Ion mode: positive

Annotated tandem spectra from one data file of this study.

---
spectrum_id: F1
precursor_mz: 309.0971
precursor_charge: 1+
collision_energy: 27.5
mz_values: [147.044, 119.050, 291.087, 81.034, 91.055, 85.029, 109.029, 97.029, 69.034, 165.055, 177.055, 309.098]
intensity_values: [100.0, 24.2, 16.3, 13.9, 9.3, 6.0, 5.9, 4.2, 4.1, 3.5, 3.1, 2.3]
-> Composition C15H17O7+; not identified further. Likely class: Cinnamic acids and derivatives. (p = 1.00).
Assigned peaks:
- 69.034 = C4H5O+
- 81.034 = C5H5O+
- 85.029 = C4H5O2+
- 91.055 = C7H7+
- 97.029 = C5H5O2+
- 109.029 = C6H5O2+
- 119.050 = C8H7O+
- 147.044 = C9H7O2+
- 291.087 = C15H15O6+ (loss of H2O)
- 309.098 = C15H17O7+ (precursor)

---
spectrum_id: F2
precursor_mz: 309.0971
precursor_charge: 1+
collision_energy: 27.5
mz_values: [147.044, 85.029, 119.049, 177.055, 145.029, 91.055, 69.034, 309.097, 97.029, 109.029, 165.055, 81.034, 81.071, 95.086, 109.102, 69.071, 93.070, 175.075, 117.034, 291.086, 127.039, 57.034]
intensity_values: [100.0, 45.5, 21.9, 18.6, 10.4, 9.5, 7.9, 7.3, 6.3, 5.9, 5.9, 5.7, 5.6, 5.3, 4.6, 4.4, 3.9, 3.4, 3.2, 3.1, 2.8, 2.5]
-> Composition C15H17O7+; not identified further. Likely class: Cinnamic acids and derivatives. (p = 1.00).
Assigned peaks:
- 69.034 = C4H5O+
- 69.071 = C5H9+
- 81.034 = C5H5O+
- 81.071 = C6H9+
- 85.029 = C4H5O2+
- 91.055 = C7H7+
- 95.086 = C7H11+
- 97.029 = C5H5O2+
- 109.029 = C6H5O2+
- 109.102 = C8H13+
- 119.049 = C8H7O+
- 145.029 = C9H5O2+
- 147.044 = C9H7O2+
- 165.055 = C9H9O3+
- 177.055 = C10H9O3+
- 309.097 = C15H17O7+ (precursor)

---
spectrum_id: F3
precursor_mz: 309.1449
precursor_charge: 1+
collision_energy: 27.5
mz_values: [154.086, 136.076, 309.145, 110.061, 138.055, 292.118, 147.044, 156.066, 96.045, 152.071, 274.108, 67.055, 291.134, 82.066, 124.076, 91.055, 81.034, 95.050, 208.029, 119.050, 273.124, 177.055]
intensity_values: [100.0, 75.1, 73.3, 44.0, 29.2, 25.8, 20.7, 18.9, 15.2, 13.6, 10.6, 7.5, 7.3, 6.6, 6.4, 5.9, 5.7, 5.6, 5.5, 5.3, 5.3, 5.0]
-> Composition C15H21N2O5+; not identified further. (p = 0.98).
Assigned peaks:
- 67.055 = C5H7+
- 81.034 = C5H5O+
- 82.066 = C5H8N+
- 91.055 = C7H7+
- 95.050 = C6H7O+
- 96.045 = C5H6NO+
- 110.061 = C6H8NO+
- 119.050 = C8H7O+
- 124.076 = C7H10NO+
- 136.076 = C8H10NO+
- 138.055 = C7H8NO2+
- 147.044 = C9H7O2+
- 152.071 = C8H10NO2+
- 154.086 = C8H12NO2+
- 156.066 = C7H10NO3+
- 177.055 = C10H9O3+
- 273.124 = C15H17N2O3+ (loss of 2 H2O)
- 274.108 = C15H16NO4+ (loss of H2O + NH3)
- 291.134 = C15H19N2O4+ (loss of H2O)
- 292.118 = C15H18NO5+ (loss of NH3)
- 309.145 = C15H21N2O5+ (precursor)

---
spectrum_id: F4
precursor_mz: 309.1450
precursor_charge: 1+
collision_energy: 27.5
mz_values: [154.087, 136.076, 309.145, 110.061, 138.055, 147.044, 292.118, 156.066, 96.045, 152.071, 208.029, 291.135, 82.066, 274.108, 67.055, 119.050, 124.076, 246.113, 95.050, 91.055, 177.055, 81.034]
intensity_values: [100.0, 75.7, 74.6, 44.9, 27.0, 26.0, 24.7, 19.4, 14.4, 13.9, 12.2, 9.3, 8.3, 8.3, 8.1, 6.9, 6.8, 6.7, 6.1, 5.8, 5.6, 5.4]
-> Composition C15H21N2O5+; not identified further. (p = 0.98).
Assigned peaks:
- 67.055 = C5H7+
- 81.034 = C5H5O+
- 82.066 = C5H8N+
- 91.055 = C7H7+
- 95.050 = C6H7O+
- 96.045 = C5H6NO+
- 110.061 = C6H8NO+
- 119.050 = C8H7O+
- 124.076 = C7H10NO+
- 136.076 = C8H10NO+
- 138.055 = C7H8NO2+
- 147.044 = C9H7O2+
- 152.071 = C8H10NO2+
- 154.087 = C8H12NO2+
- 156.066 = C7H10NO3+
- 177.055 = C10H9O3+
- 246.113 = C14H16NO3+ (loss of CH5NO2)
- 274.108 = C15H16NO4+ (loss of H2O + NH3)
- 291.135 = C15H19N2O4+ (loss of H2O)
- 292.118 = C15H18NO5+ (loss of NH3)
- 309.145 = C15H21N2O5+ (precursor)

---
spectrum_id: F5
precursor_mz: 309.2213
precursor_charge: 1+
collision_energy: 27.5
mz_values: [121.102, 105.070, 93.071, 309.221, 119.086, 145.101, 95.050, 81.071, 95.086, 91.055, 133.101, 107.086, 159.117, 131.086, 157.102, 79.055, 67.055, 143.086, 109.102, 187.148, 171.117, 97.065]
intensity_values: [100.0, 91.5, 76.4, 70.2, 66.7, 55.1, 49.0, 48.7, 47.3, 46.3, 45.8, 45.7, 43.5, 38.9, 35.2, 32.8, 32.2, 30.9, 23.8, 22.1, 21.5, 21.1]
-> Composition C22H29O+; not identified further. (p = 0.97).
Assigned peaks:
- 67.055 = C5H7+
- 79.055 = C6H7+
- 81.071 = C6H9+
- 91.055 = C7H7+
- 93.071 = C7H9+
- 95.050 = C6H7O+
- 95.086 = C7H11+
- 97.065 = C6H9O+
- 105.070 = C8H9+
- 107.086 = C8H11+
- 109.102 = C8H13+
- 119.086 = C9H11+
- 121.102 = C9H13+
- 131.086 = C10H11+
- 133.101 = C10H13+
- 143.086 = C11H11+
- 145.101 = C11H13+
- 157.102 = C12H13+
- 159.117 = C12H15+
- 171.117 = C13H15+
- 187.148 = C14H19+
- 309.221 = C22H29O+ (precursor)

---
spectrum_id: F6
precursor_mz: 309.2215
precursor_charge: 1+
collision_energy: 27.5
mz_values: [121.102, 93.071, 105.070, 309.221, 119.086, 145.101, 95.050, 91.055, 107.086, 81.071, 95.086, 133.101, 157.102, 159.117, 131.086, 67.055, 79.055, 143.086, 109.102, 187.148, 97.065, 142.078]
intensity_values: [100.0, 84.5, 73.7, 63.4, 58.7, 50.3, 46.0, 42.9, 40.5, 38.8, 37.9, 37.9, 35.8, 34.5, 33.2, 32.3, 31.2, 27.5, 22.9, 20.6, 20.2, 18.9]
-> Composition C22H29O+; not identified further. (p = 0.97).
Assigned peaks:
- 67.055 = C5H7+
- 79.055 = C6H7+
- 81.071 = C6H9+
- 91.055 = C7H7+
- 93.071 = C7H9+
- 95.050 = C6H7O+
- 95.086 = C7H11+
- 97.065 = C6H9O+
- 105.070 = C8H9+
- 107.086 = C8H11+
- 109.102 = C8H13+
- 119.086 = C9H11+
- 121.102 = C9H13+
- 131.086 = C10H11+
- 133.101 = C10H13+
- 142.078 = C11H10+•
- 143.086 = C11H11+
- 145.101 = C11H13+
- 157.102 = C12H13+
- 159.117 = C12H15+
- 187.148 = C14H19+
- 309.221 = C22H29O+ (precursor)

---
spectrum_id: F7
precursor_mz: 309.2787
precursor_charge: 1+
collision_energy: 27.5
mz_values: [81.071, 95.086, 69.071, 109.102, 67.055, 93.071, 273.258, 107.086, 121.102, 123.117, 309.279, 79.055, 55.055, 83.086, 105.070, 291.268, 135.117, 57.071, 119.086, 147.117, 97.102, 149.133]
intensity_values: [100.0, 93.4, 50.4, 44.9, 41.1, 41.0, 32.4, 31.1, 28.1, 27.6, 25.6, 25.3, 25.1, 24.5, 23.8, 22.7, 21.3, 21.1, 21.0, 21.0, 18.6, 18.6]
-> Composition C20H37O2+; not identified further. (p = 1.00).
Assigned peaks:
- 55.055 = C4H7+
- 57.071 = C4H9+
- 67.055 = C5H7+
- 69.071 = C5H9+
- 79.055 = C6H7+
- 81.071 = C6H9+
- 83.086 = C6H11+
- 93.071 = C7H9+
- 95.086 = C7H11+
- 97.102 = C7H13+
- 105.070 = C8H9+
- 107.086 = C8H11+
- 109.102 = C8H13+
- 119.086 = C9H11+
- 121.102 = C9H13+
- 123.117 = C9H15+
- 135.117 = C10H15+
- 147.117 = C11H15+
- 149.133 = C11H17+
- 273.258 = C20H33+ (loss of 2 H2O)
- 291.268 = C20H35O+ (loss of H2O)
- 309.279 = C20H37O2+ (precursor)

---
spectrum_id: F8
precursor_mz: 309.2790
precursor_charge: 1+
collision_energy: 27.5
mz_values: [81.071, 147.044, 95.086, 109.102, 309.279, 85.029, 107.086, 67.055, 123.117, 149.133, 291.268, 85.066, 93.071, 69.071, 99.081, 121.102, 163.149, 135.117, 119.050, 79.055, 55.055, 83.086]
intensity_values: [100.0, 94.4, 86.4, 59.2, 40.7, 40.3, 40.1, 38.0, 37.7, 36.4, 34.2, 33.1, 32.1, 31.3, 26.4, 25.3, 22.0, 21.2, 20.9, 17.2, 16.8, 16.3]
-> Composition C20H37O2+; not identified further. Likely class: Fatty Acyls. (p = 1.00).
Assigned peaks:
- 55.055 = C4H7+
- 67.055 = C5H7+
- 69.071 = C5H9+
- 79.055 = C6H7+
- 81.071 = C6H9+
- 83.086 = C6H11+
- 85.029 = C4H5O2+
- 85.066 = C5H9O+
- 93.071 = C7H9+
- 95.086 = C7H11+
- 99.081 = C6H11O+
- 107.086 = C8H11+
- 109.102 = C8H13+
- 121.102 = C9H13+
- 123.117 = C9H15+
- 135.117 = C10H15+
- 149.133 = C11H17+
- 163.149 = C12H19+
- 291.268 = C20H35O+ (loss of H2O)
- 309.279 = C20H37O2+ (precursor)

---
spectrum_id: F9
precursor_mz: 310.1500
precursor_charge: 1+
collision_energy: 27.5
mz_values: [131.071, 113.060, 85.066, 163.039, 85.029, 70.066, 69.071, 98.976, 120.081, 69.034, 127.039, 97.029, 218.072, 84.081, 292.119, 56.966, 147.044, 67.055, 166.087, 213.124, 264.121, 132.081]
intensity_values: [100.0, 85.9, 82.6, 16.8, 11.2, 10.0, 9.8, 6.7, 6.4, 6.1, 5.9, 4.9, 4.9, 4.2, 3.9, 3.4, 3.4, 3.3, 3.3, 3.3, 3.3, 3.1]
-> Ion C12H24NO8+, likely [M+NH4]+ of C12H20O8; structure open. (p = 0.94).
Assigned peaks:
- 69.034 = C4H5O+
- 69.071 = C5H9+
- 85.029 = C4H5O2+
- 85.066 = C5H9O+
- 97.029 = C5H5O2+
- 113.060 = C6H9O2+
- 127.039 = C6H7O3+
- 131.071 = C6H11O3+
- 163.039 = C9H7O3+

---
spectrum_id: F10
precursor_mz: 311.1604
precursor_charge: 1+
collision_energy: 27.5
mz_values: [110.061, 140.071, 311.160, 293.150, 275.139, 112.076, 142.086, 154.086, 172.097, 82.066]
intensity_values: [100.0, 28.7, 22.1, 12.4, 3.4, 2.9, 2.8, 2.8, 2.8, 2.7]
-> Composition C15H23N2O5+; not identified further. (p = 0.98).
Assigned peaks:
- 110.061 = C6H8NO+
- 140.071 = C7H10NO2+
- 293.150 = C15H21N2O4+ (loss of H2O)
- 311.160 = C15H23N2O5+ (precursor)

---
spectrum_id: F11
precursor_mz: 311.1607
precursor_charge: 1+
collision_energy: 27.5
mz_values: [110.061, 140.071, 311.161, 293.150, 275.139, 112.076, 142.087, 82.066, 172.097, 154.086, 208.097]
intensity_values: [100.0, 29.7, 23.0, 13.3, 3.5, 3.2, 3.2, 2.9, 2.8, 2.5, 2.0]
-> Composition C15H23N2O5+; not identified further. (p = 0.98).
Assigned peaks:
- 110.061 = C6H8NO+
- 140.071 = C7H10NO2+
- 293.150 = C15H21N2O4+ (loss of H2O)
- 311.161 = C15H23N2O5+ (precursor)

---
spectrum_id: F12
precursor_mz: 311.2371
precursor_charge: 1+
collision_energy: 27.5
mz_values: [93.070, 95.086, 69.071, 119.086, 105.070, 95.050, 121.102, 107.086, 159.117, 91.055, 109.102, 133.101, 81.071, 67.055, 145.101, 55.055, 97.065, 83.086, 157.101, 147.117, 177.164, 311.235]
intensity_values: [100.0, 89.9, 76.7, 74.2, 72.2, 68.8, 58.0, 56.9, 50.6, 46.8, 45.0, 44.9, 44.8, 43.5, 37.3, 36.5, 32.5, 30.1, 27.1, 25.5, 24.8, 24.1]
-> Composition C22H31O+; not identified further. (p = 0.99).
Structure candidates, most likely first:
- Desogestrel, C#CC1(O)CCC2C3CCC4=CCCCC4C3C(=C)CC21CC as [M+H]+ (7%)
- CC(C=CC=C(C)C1=CC2=C(C)CCCC2(C)CCC1)=CC=O as [M+H]+ (7%)
- CC(C=CC=C(C)C1=CC2=C(CCC1)CCCC2(C)C)=CC=O as [M+H]+ (6%)
- CC12Cc3cocc3CC1CCC1C2CCC2(C)C1CCC2(C)O as [M+H-H2O]+ (4%)
- something else (76%)
Assigned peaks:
- 55.055 = C4H7+
- 67.055 = C5H7+
- 69.071 = C5H9+
- 81.071 = C6H9+
- 83.086 = C6H11+
- 91.055 = C7H7+
- 93.070 = C7H9+
- 95.050 = C6H7O+
- 95.086 = C7H11+
- 97.065 = C6H9O+
- 105.070 = C8H9+
- 107.086 = C8H11+
- 109.102 = C8H13+
- 119.086 = C9H11+
- 121.102 = C9H13+
- 133.101 = C10H13+
- 145.101 = C11H13+
- 147.117 = C11H15+
- 157.101 = C12H13+
- 159.117 = C12H15+
- 177.164 = C13H21+
- 311.235 = C22H31O+ (precursor)

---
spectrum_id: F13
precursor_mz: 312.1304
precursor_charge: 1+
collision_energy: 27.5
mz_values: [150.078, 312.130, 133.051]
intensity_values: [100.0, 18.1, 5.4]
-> Ion C12H18N5O5+, likely [M+H]+ of C12H17N5O5; structure open. (p = 0.97).
Assigned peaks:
- 133.051 = C6H5N4+
- 150.078 = C6H8N5+
- 312.130 = C12H18N5O5+ (precursor)

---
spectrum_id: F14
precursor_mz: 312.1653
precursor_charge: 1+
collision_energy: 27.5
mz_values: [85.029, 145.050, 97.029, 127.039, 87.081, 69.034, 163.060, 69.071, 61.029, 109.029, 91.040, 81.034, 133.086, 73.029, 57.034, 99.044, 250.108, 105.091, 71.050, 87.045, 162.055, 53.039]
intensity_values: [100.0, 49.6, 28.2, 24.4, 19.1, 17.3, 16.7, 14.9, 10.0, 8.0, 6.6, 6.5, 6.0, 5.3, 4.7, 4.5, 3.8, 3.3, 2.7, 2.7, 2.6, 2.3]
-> Ion C12H26NO8+, likely [M+NH4]+ of C12H22O8; structure open. (p = 0.97).
Assigned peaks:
- 57.034 = C3H5O+
- 61.029 = C2H5O2+
- 69.034 = C4H5O+
- 69.071 = C5H9+
- 73.029 = C3H5O2+
- 81.034 = C5H5O+
- 85.029 = C4H5O2+
- 87.081 = C5H11O+
- 91.040 = C3H7O3+
- 97.029 = C5H5O2+
- 99.044 = C5H7O2+
- 109.029 = C6H5O2+
- 127.039 = C6H7O3+
- 133.086 = C6H13O3+
- 145.050 = C6H9O4+
- 163.060 = C6H11O5+

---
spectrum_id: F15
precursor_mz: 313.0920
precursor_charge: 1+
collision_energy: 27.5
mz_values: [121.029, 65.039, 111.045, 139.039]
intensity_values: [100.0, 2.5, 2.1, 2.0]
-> Ion C14H17O8+, likely [M+H]+ of C14H16O8; structure open. (p = 0.98).
Structure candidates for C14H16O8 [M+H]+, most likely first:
- O=C(OC1CC(O)(C(=O)O)CC(O)C1O)c1ccc(O)cc1 (36%)
- something else (64%)
Assigned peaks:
- 121.029 = C7H5O2+

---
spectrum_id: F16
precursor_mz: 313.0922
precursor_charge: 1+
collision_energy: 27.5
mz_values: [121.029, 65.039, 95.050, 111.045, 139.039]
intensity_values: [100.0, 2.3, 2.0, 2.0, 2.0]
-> Ion C14H17O8+, likely [M+H]+ of C14H16O8; structure open. (p = 0.98).
Structure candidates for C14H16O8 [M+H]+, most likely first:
- O=C(OC1CC(O)(C(=O)O)CC(O)C1O)c1ccc(O)cc1 (36%)
- something else (64%)
Assigned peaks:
- 121.029 = C7H5O2+

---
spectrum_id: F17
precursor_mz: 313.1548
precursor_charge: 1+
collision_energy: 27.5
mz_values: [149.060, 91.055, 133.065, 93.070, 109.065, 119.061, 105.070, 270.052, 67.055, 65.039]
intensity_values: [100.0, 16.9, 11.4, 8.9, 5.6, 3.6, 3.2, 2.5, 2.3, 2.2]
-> Ion C18H21N2O3+, likely [M+H]+ of C18H20N2O3; structure open. Likely class: Benzene and substituted derivatives. (p = 0.99).
Assigned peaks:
- 91.055 = C7H7+
- 93.070 = C7H9+
- 109.065 = C7H9O+
- 133.065 = C9H9O+
- 149.060 = C9H9O2+

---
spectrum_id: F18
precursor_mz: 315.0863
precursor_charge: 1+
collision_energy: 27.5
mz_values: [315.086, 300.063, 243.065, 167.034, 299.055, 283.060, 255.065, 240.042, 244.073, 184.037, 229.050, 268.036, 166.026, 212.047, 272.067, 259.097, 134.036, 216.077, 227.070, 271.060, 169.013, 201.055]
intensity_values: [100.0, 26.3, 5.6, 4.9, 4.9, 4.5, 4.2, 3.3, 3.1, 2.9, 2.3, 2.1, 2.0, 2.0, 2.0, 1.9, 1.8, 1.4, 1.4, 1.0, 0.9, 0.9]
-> [M+H]+ of Odoratin (C17H14O6); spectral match. COc1ccc(-c2coc3cc(O)c(OC)cc3c2=O)cc1O.
Assigned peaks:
- 167.034 = C8H7O4+
- 169.013 = C7H5O5+
- 184.037 = C8H8O5+•
- 201.055 = C12H9O3+
- 227.070 = C14H11O3+ (loss of C3H4O3)
- 229.050 = C13H9O4+ (loss of C4H6O2)
- 240.042 = C14H8O4+•
- 243.065 = C14H11O4+ (loss of C3H4O2)
- 244.073 = C14H12O4+•
- 255.065 = C15H11O4+ (loss of C2H4O2)
- 259.097 = C15H15O4+ (loss of C2O2)
- 271.060 = C15H11O5+ (loss of C2H4O)
- 283.060 = C16H11O5+ (loss of CH4O)
- 299.055 = C16H11O6+ (loss of CH4)
- 300.063 = C16H12O6+•
- 315.086 = C17H15O6+ (precursor)

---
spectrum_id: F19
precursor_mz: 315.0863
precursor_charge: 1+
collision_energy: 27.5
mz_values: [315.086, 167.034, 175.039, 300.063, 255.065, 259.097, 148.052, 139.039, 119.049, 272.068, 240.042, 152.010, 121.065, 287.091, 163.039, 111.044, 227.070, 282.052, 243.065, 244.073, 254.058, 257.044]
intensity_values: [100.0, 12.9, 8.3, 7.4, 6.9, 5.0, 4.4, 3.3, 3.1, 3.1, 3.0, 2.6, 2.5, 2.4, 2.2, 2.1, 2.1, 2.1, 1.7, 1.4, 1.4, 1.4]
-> Ion C17H15O6+, likely [M+H]+ of C17H14O6; structure open. (p = 0.99).
Assigned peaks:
- 111.044 = C6H7O2+
- 119.049 = C8H7O+
- 121.065 = C8H9O+
- 139.039 = C7H7O3+
- 148.052 = C9H8O2+•
- 152.010 = C7H4O4+•
- 163.039 = C9H7O3+
- 167.034 = C8H7O4+
- 175.039 = C10H7O3+
- 227.070 = C14H11O3+ (loss of C3H4O3)
- 240.042 = C14H8O4+•
- 243.065 = C14H11O4+ (loss of C3H4O2)
- 244.073 = C14H12O4+•
- 254.058 = C15H10O4+•
- 255.065 = C15H11O4+ (loss of C2H4O2)
- 257.044 = C14H9O5+ (loss of C3H6O)
- 259.097 = C15H15O4+ (loss of C2O2)
- 272.068 = C15H12O5+•
- 282.052 = C16H10O5+•
- 287.091 = C16H15O5+ (loss of CO)
- 300.063 = C16H12O6+•
- 315.086 = C17H15O6+ (precursor)

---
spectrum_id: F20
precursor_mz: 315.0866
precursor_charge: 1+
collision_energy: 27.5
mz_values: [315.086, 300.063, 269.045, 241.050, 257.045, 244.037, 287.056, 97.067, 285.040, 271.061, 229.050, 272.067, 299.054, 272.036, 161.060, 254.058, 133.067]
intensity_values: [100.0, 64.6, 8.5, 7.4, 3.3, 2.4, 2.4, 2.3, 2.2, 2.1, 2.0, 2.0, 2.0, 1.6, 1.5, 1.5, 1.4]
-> Ion C17H15O6+, likely [M+H]+ of C17H14O6; structure open. (p = 0.98).
Assigned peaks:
- 241.050 = C14H9O4+ (loss of C3H6O2)
- 257.045 = C14H9O5+ (loss of C3H6O)
- 269.045 = C15H9O5+ (loss of C2H6O)
- 300.063 = C16H12O6+•
- 315.086 = C17H15O6+ (precursor)

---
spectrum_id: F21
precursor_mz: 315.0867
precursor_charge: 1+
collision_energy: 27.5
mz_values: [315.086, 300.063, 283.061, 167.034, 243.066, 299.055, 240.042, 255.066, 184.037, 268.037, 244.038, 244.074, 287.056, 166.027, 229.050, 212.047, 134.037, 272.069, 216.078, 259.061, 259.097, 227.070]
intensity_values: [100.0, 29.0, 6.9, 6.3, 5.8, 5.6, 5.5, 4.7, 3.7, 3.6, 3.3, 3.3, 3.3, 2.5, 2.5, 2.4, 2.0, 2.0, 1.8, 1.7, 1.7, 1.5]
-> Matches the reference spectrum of Odoratin. Formula C17H14O6, ion [M+H]+, structure COc1ccc(-c2coc3cc(O)c(OC)cc3c2=O)cc1O. Compound class: Isoflavonoids.
Assigned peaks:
- 167.034 = C8H7O4+
- 184.037 = C8H8O5+•
- 227.070 = C14H11O3+ (loss of C3H4O3)
- 229.050 = C13H9O4+ (loss of C4H6O2)
- 240.042 = C14H8O4+•
- 243.066 = C14H11O4+ (loss of C3H4O2)
- 244.074 = C14H12O4+•
- 255.066 = C15H11O4+ (loss of C2H4O2)
- 259.097 = C15H15O4+ (loss of C2O2)
- 268.037 = C15H8O5+•
- 283.061 = C16H11O5+ (loss of CH4O)
- 299.055 = C16H11O6+ (loss of CH4)
- 300.063 = C16H12O6+•
- 315.086 = C17H15O6+ (precursor)

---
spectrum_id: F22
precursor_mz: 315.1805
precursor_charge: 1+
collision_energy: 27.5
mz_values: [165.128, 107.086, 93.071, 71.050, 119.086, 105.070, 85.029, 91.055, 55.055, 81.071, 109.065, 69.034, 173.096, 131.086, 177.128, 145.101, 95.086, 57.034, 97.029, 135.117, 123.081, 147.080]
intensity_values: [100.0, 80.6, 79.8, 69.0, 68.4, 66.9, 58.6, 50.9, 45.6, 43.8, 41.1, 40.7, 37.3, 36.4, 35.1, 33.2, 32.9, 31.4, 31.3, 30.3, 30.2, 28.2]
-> Composition C16H27O6+; not identified further. (p = 0.99).
Assigned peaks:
- 55.055 = C4H7+
- 57.034 = C3H5O+
- 69.034 = C4H5O+
- 71.050 = C4H7O+
- 81.071 = C6H9+
- 85.029 = C4H5O2+
- 91.055 = C7H7+
- 93.071 = C7H9+
- 95.086 = C7H11+
- 97.029 = C5H5O2+
- 105.070 = C8H9+
- 107.086 = C8H11+
- 109.065 = C7H9O+
- 119.086 = C9H11+
- 123.081 = C8H11O+
- 131.086 = C10H11+
- 135.117 = C10H15+
- 145.101 = C11H13+
- 147.080 = C10H11O+
- 165.128 = C11H17O+
- 173.096 = C12H13O+
- 177.128 = C12H17O+

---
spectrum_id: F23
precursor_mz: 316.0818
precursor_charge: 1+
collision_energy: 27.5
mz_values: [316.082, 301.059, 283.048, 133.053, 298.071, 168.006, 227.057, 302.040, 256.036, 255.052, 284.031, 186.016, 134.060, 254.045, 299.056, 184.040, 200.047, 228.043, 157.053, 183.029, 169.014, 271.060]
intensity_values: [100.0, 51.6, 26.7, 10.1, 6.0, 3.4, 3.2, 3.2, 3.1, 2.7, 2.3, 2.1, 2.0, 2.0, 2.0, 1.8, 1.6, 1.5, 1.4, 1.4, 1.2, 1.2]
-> Ion C16H14NO6+, likely [M+H]+ of C16H13NO6; structure open. (p = 1.00).
Structure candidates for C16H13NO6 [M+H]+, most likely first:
- COc1c(O)cc2occ(-c3ccc(O)c(N)c3)c(=O)c2c1O (21%)
- something else (79%)
Assigned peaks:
- 133.053 = C8H7NO+•
- 283.048 = C15H9NO5+•
- 298.071 = C16H12NO5+ (loss of H2O)
- 301.059 = C15H11NO6+•
- 316.082 = C16H14NO6+ (precursor)

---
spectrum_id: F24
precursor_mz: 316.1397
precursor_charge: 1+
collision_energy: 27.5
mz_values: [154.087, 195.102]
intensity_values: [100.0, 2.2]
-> Ion C14H22NO7+, likely [M+H]+ of C14H21NO7; structure open. (p = 0.91).
Assigned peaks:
- 154.087 = C8H12NO2+

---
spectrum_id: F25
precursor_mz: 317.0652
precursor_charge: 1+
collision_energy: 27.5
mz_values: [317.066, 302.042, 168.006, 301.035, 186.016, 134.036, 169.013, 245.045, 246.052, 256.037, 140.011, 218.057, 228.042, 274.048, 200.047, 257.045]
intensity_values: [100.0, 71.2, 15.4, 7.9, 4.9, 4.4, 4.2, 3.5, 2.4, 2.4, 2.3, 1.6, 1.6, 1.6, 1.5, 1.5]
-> C16H12O7, [M+H]+: 6-Methoxyluteolin or an isomer (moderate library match). COc1c(O)cc2oc(-c3ccc(O)c(O)c3)cc(=O)c2c1O. Belongs to Flavonoids.
Assigned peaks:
- 168.006 = C7H4O5+•
- 169.013 = C7H5O5+
- 301.035 = C15H9O7+ (loss of CH4)
- 302.042 = C15H10O7+•
- 317.066 = C16H13O7+ (precursor)
